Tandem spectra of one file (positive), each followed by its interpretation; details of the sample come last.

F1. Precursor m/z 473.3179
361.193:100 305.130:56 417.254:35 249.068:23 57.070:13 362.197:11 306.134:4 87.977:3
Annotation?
Likely formula C29H45O3P ([M+H]+, ion C29H46O3P+). (p = 0.93). It comes off at 542 s.
Structure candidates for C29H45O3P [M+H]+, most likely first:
- CC(C)(C)c1ccc(OP(C)(=O)Oc2ccc(C(C)(C)C)cc2C(C)(C)C)c(C(C)(C)C)c1, p=0.25
- bis(2,4-ditert-butylphenyl) methyl phosphite, COP(Oc1ccc(C(C)(C)C)cc1C(C)(C)C)Oc1ccc(C(C)(C)C)cc1C(C)(C)C, p=0.14
- Cc1cc(C(C)(C)C)c(OP(O)Oc2ccc(C(C)(C)C)cc2C(C)(C)C)c(C(C)(C)C)c1, p=0.11
- none of these, p=0.50

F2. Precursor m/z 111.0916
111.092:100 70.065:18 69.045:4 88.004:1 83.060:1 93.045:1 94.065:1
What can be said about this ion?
The ion is C6H11N2+. (p = 1.00). It comes off at 709 s.

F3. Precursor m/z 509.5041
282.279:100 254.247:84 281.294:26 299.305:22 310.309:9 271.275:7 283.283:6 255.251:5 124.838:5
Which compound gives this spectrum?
Peaks explained: 282.279 C18H36NO+, 254.247 C16H32NO+. Likely formula C32H64N2O2 ([M+H]+, ion C32H65N2O2+). Likely class: Fatty Acyls. (p = 0.93). It comes off at 622 s.
Structure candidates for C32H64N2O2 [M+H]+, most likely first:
- N-[2-(tetradecanoylamino)ethyl]hexadecanamide, CCCCCCCCCCCCCCCC(=O)NCCNC(=O)CCCCCCCCCCCCC, p=0.50
- none of these, p=0.50

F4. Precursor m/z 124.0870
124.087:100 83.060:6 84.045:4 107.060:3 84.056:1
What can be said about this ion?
The ion is C6H10N3+. (p = 1.00). It comes off at 559 s.

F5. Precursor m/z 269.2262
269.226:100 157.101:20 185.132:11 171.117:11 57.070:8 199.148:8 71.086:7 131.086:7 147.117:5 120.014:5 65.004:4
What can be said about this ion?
The ion is C20H29+. (p = 1.00). It comes off at 468 s.

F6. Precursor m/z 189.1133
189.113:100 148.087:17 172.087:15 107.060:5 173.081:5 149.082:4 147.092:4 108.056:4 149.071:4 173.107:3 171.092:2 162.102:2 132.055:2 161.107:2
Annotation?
The ion is C10H13N4+. (p = 1.00). It comes off at 710 s.

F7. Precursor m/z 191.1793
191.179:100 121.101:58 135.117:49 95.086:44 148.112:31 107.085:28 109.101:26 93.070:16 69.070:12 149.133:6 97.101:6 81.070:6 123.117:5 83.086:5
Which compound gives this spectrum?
Main product ions: 135.117 C10H15+, 121.101 C9H13+, 109.101 C8H13+, 107.085 C8H11+, 95.086 C7H11+, 93.070 C7H9+. The ion is C14H23+. (p = 1.00). It comes off at 420 s.

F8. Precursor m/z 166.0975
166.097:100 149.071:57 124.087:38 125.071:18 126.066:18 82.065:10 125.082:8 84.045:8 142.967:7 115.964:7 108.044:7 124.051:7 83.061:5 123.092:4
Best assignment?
The ion is C8H12N3O+. (p = 1.00). It comes off at 703 s.

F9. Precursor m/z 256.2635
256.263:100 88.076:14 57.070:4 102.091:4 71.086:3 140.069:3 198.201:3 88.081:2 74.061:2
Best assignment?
[M+H]+ of C16H33NO: Palmitamide, CCCCCCCCCCCCCCCC(N)=O, or an isomer much like it. Likely class: Fatty Acyls. (p = 0.91). It comes off at 455 s.
Structure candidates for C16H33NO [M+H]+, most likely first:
- Palmitamide, CCCCCCCCCCCCCCCC(N)=O, p=0.91
- none of these, p=0.09

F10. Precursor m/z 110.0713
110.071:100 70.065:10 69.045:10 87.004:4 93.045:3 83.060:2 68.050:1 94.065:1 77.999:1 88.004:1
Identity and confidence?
The ion is C5H8N3+. (p = 1.00). It comes off at 708 s.

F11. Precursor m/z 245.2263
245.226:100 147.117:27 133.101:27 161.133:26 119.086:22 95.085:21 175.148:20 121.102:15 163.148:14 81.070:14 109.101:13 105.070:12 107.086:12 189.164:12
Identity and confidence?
Peaks explained: 175.148 C13H19+, 161.133 C12H17+, 147.117 C11H15+, 133.101 C10H13+, 119.086 C9H11+, 95.085 C7H11+. The ion is C18H29+. (p = 1.00). It comes off at 472 s.

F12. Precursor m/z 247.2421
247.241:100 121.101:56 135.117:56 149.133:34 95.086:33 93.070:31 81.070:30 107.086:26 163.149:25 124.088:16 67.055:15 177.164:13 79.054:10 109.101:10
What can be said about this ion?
The ion is C18H31+. (p = 1.00). It comes off at 501 s.

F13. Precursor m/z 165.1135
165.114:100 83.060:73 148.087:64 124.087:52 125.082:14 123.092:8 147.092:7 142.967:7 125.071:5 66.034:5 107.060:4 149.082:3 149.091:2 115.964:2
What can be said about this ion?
Fragments: 148.087 C8H10N3+, 125.082 C5H9N4+, 124.087 C6H10N3+, 83.060 C4H7N2+. The ion is C8H13N4+. (p = 1.00). It comes off at 708 s.

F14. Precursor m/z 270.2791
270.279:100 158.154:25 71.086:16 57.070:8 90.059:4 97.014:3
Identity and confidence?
Likely formula C17H35NO ([M+H]+, ion C17H36NO+). (p = 0.97). It comes off at 470 s.
Structure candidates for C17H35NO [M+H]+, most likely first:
- N,N-bis(2-ethylhexyl)formamide, CCCCC(CC)CN(C=O)CC(CC)CCCC, p=0.28
- N,N-dioctylformamide, CCCCCCCCN(C=O)CCCCCCCC, p=0.06
- N-octylnonanamide, CCCCCCCCNC(=O)CCCCCCCC, p=0.04
- none of these, p=0.62

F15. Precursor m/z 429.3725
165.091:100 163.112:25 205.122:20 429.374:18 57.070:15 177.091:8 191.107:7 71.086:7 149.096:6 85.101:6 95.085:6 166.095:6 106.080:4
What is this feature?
Peaks explained: 205.122 C13H17O2+, 165.091 C10H13O2+, 163.112 C11H15O+. The ion is C29H49O2+. Likely class: Prenol lipids. (p = 0.98). It comes off at 579 s.

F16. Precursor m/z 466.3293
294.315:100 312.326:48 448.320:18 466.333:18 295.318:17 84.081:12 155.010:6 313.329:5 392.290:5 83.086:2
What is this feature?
Likely formula C23H48NO6P ([M+H]+, ion C23H49NO6P+). Likely class: Glycerophospholipids. (p = 0.97). It comes off at 422 s.
Structure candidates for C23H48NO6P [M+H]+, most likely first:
- CCCCCCCCC=CCCCCCCCCNCCOP(=O)(O)OCC(O)CO (in silico), p=0.09
- none of these, p=0.91

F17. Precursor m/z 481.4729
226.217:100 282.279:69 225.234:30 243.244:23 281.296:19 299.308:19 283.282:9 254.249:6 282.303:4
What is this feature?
Likely formula C30H60N2O2 ([M+H]+, ion C30H61N2O2+). (p = 0.97). It comes off at 583 s.
Structure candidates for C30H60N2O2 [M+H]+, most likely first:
- CCCCCCCCCCCCCCCC(=O)NCCNC(=O)CCCCCCCCCCC (in silico), p=0.18
- none of these, p=0.82

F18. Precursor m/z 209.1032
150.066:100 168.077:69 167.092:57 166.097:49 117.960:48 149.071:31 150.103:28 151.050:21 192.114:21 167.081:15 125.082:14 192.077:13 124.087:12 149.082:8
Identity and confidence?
The ion is C9H13N4O2+. (p = 0.99). It comes off at 705 s.

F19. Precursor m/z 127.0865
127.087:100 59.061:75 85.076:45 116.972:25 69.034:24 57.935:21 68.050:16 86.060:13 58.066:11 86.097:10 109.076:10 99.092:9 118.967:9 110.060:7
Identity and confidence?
Likely formula C6H10N2O ([M+H]+, ion C6H11N2O+). (p = 0.91). It comes off at 710 s.
Structure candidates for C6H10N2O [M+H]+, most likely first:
- 2,4-dimethyl-4,5-dihydro-1H-pyrimidin-6-one, CC1=NC(C)CC(=O)N1, p=0.45
- 2-methyl-1,4,5,6-tetrahydro-1,3-diazepin-7-one, CC1=NCCCC(=O)N1, p=0.06
- none of these, p=0.49

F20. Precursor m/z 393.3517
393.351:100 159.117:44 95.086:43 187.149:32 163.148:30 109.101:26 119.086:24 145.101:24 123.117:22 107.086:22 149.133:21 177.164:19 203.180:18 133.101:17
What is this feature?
The ion is C29H45+. (p = 1.00). It comes off at 460 s.

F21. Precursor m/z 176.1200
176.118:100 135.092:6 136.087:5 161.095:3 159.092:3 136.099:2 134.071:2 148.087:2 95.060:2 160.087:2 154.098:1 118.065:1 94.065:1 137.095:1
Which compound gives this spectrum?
The ion is C10H14N3+. (p = 0.92). It comes off at 709 s.

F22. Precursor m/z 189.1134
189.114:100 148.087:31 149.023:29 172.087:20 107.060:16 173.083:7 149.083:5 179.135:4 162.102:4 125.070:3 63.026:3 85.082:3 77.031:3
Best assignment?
The ion is C10H13N4+. (p = 0.92). It comes off at 544 s.

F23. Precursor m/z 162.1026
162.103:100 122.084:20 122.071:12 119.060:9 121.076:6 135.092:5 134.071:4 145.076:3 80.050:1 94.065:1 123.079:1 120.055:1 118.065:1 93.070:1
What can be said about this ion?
The ion is C9H12N3+. (p = 1.00). It comes off at 705 s.

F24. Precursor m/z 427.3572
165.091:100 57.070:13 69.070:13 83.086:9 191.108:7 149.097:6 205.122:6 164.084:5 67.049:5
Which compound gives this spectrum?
The ion is C29H47O2+. Likely class: Prenol lipids. (p = 0.99). It comes off at 525 s.

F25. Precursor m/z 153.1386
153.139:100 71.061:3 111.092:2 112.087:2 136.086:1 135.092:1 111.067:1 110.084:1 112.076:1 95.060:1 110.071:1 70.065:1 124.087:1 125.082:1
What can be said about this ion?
The ion is C9H17N2+. (p = 0.98). It comes off at 708 s.

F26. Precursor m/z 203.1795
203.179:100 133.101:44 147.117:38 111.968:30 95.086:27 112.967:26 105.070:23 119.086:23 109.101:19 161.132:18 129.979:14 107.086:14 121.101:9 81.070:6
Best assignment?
Peaks explained: 147.117 C11H15+, 133.101 C10H13+. The ion is C15H23+. (p = 1.00). It comes off at 480 s.

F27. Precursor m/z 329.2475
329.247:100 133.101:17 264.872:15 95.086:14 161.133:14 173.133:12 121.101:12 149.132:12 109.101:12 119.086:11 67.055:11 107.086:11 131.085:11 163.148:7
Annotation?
Main product ions: 173.133 C13H17+, 161.133 C12H17+, 149.132 C11H17+, 133.101 C10H13+, 121.101 C9H13+, 95.086 C7H11+. The ion is C22H33O2+. (p = 1.00). It comes off at 463 s.

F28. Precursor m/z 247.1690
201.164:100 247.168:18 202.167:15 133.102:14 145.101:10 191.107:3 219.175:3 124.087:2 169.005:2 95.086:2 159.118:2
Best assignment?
Fragments: 201.164 C15H21+, 145.101 C11H13+, 133.102 C10H13+. The ion is C16H23O2+. (p = 1.00). It comes off at 459 s.

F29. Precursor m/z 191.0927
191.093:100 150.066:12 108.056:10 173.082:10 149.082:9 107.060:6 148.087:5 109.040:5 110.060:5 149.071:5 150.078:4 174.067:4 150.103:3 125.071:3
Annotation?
Main product ions: 173.082 C9H9N4+, 150.066 C7H8N3O+, 149.082 C7H9N4+, 148.087 C8H10N3+, 108.056 C5H6N3+, 107.060 C6H7N2+. The ion is C9H11N4O+. (p = 1.00). It comes off at 703 s.

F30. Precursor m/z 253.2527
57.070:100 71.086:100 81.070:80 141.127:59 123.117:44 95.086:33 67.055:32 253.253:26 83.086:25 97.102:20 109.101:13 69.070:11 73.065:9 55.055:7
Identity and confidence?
Assigned ions: 71.086 C5H11+, 57.070 C4H9+. The ion is C17H33O+. (p = 1.00). It comes off at 429 s.

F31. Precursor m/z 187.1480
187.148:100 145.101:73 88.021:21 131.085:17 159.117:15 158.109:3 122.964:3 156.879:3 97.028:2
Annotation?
The ion is C14H19+. (p = 1.00). It comes off at 420 s.

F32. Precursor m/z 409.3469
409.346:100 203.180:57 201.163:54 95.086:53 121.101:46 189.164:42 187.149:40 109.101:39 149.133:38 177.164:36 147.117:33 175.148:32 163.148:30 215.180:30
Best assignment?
The ion is C29H45O+. (p = 1.00). It comes off at 481 s.

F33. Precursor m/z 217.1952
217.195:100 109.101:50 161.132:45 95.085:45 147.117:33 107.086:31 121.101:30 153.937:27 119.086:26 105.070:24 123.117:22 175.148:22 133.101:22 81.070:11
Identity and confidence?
Main product ions: 161.132 C12H17+, 147.117 C11H15+, 121.101 C9H13+, 109.101 C8H13+, 107.086 C8H11+, 95.085 C7H11+. The ion is C16H25+. (p = 1.00). It comes off at 449 s.

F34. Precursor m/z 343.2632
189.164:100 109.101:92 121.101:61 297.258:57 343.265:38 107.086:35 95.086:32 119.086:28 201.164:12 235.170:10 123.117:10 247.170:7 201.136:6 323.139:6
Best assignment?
The ion is C23H35O2+. Likely class: Prenol lipids. (p = 0.99). It comes off at 450 s.

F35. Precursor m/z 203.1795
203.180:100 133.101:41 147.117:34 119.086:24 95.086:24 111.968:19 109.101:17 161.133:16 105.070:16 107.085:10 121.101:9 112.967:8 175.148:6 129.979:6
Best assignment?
The ion is C15H23+. (p = 1.00). It comes off at 448 s.

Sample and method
Sample origin: Rattus norvegicus
Acquired on: Q Exactive
Preparation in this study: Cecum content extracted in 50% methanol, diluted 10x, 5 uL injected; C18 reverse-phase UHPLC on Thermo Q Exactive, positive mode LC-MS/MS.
Run details: extract: 50% MeOH; method: C18 reverse phase, positive mode, Q Exactive; setting: site NY; material: cecum
Study: CMI - SEED - Cecum Metabolomics
